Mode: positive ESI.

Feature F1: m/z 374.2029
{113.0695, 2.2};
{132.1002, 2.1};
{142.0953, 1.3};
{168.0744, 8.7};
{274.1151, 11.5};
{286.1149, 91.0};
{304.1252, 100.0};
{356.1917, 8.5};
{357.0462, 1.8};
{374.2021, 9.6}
C21H26F2N3O+ fits the precursor and fragments; [M+H]+ of C21H25F2N3O. Structure not assigned. RT = 4.8 min.
Peak assignments: 274.1151 = C15H14F2N3+; 286.1149 = C16H14F2N3+ (C5H12O lost); 304.1252 = C16H16F2N3O+ (C5H10 lost); 356.1917 = C21H24F2N3+ (H2O lost); 374.2021 = C21H26F2N3O+ precursor

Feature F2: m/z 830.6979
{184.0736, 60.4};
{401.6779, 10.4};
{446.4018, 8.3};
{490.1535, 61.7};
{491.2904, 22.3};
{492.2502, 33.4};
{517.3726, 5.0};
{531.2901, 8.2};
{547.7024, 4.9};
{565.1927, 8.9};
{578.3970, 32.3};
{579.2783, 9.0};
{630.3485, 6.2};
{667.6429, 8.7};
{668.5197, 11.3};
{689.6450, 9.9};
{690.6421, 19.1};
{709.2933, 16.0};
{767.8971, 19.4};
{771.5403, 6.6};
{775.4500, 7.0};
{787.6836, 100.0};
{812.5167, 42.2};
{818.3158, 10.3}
ether phosphatidylcholine; PC O-40:1; C48H96NO7P; [M+H]+. RT = 63.6 min.
Peak assignments: 184.0736 = C5H15NO4P+; 446.4018 = C29H52NO2+; 689.6450 = C45H85O4+; 690.6421 = C44H84NO4+

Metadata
Organism or sample type: Homo sapiens
Mass spectrometer: LTQ Orbitrap Velos
Method: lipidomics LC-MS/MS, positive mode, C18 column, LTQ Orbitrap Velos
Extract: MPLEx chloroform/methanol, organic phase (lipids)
Time: 48 h
Material: cultured lung cells, lipid extract
Treatment: mock infection
Strain: Calu-3
Title: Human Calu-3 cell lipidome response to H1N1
